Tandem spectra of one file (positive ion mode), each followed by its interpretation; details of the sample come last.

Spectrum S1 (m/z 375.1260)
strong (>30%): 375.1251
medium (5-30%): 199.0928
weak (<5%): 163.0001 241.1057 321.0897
C14H24NaO10+; most likely C14H24O10 as [M+Na]+. No structure assigned. Estimated probability 0.97. It comes off at 2.9 min.

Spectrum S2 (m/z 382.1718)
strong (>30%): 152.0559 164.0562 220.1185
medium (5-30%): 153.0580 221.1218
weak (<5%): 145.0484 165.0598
Fragments: 164.0562 C6H6N5O+, 152.0559 C5H6N5O+. C16H24N5O6+; most likely C16H23N5O6 as [M+H]+. No structure assigned. Estimated probability 0.93. It comes off at 3.3 min.

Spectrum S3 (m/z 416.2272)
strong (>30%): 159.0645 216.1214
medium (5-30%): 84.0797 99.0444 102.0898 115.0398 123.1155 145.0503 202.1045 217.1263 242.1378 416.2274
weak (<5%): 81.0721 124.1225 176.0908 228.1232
C20H34NO8+; most likely C20H33NO8 as [M+H]+. No structure assigned. Estimated probability 0.98. It comes off at 3.4 min.
Possible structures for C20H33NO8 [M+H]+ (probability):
- COC(=O)CCC(=O)OCCN1C(C)(C)CC(OC(=O)CCC(=O)O)CC1(C)C (in silico) (0.17)
- not listed (0.83)

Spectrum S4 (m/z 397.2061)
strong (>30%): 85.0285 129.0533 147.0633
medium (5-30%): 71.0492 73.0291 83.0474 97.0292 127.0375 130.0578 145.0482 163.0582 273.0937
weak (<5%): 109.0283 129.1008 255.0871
Peaks explained: 129.0533 C6H9O3+, 85.0285 C4H5O2+. C17H33O10+; most likely C17H32O10 as [M+H]+. No structure assigned. Likely class: Fatty Acyls. Estimated probability 0.98. It comes off at 3.4 min.
Possible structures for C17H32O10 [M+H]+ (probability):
- CCC(C)COC1OC(COC2OC(C)C(O)C(O)C2O)C(O)C(O)C1O (0.06)
- CCCC(C)OC1OC(COC2OC(C)C(O)C(O)C2O)C(O)C(O)C1O (0.04)
- not listed (0.90)

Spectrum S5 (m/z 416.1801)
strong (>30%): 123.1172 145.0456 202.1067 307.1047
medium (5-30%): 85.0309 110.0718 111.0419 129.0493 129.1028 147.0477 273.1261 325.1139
Not annotated. It comes off at 3.4 min.

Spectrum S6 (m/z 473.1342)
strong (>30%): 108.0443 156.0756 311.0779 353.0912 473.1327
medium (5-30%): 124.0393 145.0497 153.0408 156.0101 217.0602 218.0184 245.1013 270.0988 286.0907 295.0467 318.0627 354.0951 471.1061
C18H25N4O9S+; most likely C18H24N4O9S as [M+H]+. No structure assigned. Likely class: Benzene and substituted derivatives. Estimated probability 0.97. It comes off at 3.6 min.
Possible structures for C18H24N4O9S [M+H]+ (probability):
- COc1cc(NS(=O)(=O)c2ccc(NC3OC(CO)C(O)C(O)C3O)cc2)nc(OC)n1 (in silico) (0.18)
- not listed (0.82)

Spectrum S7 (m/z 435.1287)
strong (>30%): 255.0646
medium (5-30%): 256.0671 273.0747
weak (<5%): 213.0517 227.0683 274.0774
C21H23O10+; most likely C21H22O10 as [M+H]+. No structure assigned. Estimated probability 0.94. It comes off at 3.8 min.
Possible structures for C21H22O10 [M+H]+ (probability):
- O=C1c2c(O)cccc2C(OC2OC(CO)C(O)C(O)C2O)c2cc(CO)cc(O)c21 (0.43)
- not listed (0.57)

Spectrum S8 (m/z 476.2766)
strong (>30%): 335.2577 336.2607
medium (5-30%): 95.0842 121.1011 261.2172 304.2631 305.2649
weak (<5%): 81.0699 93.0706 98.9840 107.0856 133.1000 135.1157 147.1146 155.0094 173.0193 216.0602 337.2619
[M+H]+ of LPE 18:3, C23H42NO7P (rule-based lipid annotation). It comes off at 6.5 min.

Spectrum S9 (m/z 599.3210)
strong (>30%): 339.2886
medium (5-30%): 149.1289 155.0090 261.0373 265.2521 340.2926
Assigned ions: 339.2886 C21H39O3+, 265.2521 C18H33O+, 155.0090 C3H8O5P+. C27H52O12P+; most likely C27H51O12P as [M+H]+. No structure assigned. Likely class: Glycerophospholipids. Estimated probability 0.98. It comes off at 6.9 min.

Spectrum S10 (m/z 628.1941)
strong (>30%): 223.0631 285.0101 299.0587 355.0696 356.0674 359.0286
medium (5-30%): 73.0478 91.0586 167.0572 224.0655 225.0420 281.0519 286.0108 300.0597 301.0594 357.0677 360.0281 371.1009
Unassigned. It comes off at 9.5 min.

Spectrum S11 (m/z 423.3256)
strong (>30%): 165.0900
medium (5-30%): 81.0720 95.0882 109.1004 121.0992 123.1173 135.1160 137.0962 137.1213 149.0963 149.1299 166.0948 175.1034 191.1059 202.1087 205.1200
Ion formula C29H43O2+; adduct and structure open. Likely class: Prenol lipids. Estimated probability 1.00. It comes off at 9.6 min.
Possible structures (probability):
- CC(C)=CCCC(C)=CC=CC(C)=CCCC1(C)CCc2c(C)c(O)c(C)c(C)c2O1 as [M+H]+ (0.22)
- Vatiquinone, CC(C)=CCCC(C)=CCCC(C)=CCCC(C)(O)CCC1=C(C)C(=O)C(C)=C(C)C1=O as [M+H-H2O]+ (0.21)
- not listed (0.57)

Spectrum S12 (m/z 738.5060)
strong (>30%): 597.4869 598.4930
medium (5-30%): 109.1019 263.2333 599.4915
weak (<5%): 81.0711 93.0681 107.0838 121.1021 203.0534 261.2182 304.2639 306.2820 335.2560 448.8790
[M+H]+ of PE 36:5, C41H72NO8P (rule-based lipid annotation). It comes off at 10.2 min.

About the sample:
Source given for the study: food metagenome
Instrument: maXis
Extract: ethanol-water
Method: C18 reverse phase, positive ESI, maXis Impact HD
Material: beverage
Project: GFOP - Food - Plate1-26;28
Keywords: Food, Global FoodOmics, GFOP, Beverage
Repository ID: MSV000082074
